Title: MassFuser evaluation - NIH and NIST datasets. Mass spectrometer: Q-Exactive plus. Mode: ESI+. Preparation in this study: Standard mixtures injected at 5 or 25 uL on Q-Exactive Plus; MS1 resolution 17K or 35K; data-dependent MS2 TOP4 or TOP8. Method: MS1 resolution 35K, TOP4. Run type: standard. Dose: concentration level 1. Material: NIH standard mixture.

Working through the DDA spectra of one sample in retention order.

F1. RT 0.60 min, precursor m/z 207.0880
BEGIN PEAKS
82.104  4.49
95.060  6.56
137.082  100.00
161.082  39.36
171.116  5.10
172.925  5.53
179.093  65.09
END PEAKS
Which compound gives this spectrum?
The ion is C9H11N4O2+.
Peaks: 179.093 C8H11N4O+ loss of CO; 161.082 C8H9N4+ loss of CH2O2; 137.082 C6H9N4+ loss of C3H2O2; 95.060 C5H7N2+

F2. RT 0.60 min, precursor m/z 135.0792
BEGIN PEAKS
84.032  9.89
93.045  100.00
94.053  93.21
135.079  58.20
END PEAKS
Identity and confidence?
No confident match or formula.

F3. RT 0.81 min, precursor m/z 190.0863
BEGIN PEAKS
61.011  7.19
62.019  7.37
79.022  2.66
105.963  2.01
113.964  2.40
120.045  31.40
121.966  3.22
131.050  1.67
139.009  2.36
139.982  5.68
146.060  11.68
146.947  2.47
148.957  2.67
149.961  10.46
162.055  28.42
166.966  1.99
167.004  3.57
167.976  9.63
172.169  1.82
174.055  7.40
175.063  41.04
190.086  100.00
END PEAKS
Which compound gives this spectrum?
Likely formula C11H11NO2 ([M+H]+, ion C11H12NO2+).
Peaks: 190.086 C11H12NO2+ precursor; 175.063 C10H9NO2+•; 174.055 C10H8NO2+ loss of CH4; 162.055 C9H8NO2+ loss of C2H4; 146.060 C9H8NO+ loss of C2H4O; 131.050 C9H7O+ loss of C2H5NO; 120.045 C7H6NO+ loss of C4H6O
Chance of each structure for C11H11NO2 [M+H]+: backebergine, COc1cc2ccncc2cc1OC, p=0.44; none of these, p=0.56

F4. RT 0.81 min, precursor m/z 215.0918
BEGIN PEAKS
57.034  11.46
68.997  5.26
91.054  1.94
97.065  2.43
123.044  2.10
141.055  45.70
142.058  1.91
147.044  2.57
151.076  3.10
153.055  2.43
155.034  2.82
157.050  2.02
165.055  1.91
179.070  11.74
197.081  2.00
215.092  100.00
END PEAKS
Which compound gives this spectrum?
Putatively annularin C (C10H14O5, [M+H]+): CCC(O)c1oc(=O)cc(OC)c1CO. Class: Organoheterocyclic compounds > Pyrans.
Peaks: 215.092 C10H15O5+ precursor; 197.081 C10H13O4+ loss of H2O; 179.070 C10H11O3+ loss of 2 H2O; 165.055 C9H9O3+ loss of CH6O2; 157.050 C7H9O4+ from *c1oc(=O)cc(OC)c1CO; 155.034 C7H7O4+ from *c1oc(=O)cc(OC)c1CO; 153.055 C8H9O3+ loss of C2H6O2; 151.076 C9H11O2+ loss of CH2O2 + H2O; 147.044 C9H7O2+ loss of CH8O3; 141.055 C7H9O3+ loss of C3H6O2; 123.044 C7H7O2+ loss of C3H8O3; 97.065 C6H9O+; 91.054 C7H7+; 68.997 C3HO2+; 57.034 C3H5O+

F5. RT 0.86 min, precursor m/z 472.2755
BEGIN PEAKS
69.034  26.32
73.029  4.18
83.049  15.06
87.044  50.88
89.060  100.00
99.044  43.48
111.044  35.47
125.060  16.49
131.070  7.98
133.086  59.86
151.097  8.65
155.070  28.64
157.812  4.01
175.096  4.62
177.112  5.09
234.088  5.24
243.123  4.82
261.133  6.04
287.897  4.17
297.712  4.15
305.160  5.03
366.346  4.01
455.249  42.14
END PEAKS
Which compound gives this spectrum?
Likely formula C20H38O11 ([M+NH4]+, ion C20H42NO11+).
Peaks: 455.249 C20H39O11+ loss of NH3; 243.123 C12H19O5+; 177.112 C8H17O4+; 175.096 C8H15O4+; 155.070 C8H11O3+; 151.097 C6H15O4+; 133.086 C6H13O3+; 131.070 C6H11O3+; 125.060 C7H9O2+; 111.044 C6H7O2+; 99.044 C5H7O2+; 89.060 C4H9O2+; 87.044 C4H7O2+; 83.049 C5H7O+; 73.029 C3H5O2+; 69.034 C4H5O+
Chance of each structure for C20H38O11 [M+NH4]+: OCCOCCOCCOCCOC1COC2C(OCCOCCOCCO)COC12 (in silico), p=0.12; OCCOCCOCCOCCOC=COC=COCCOCCOCCOCCO (in silico), p=0.03; none of these, p=0.85
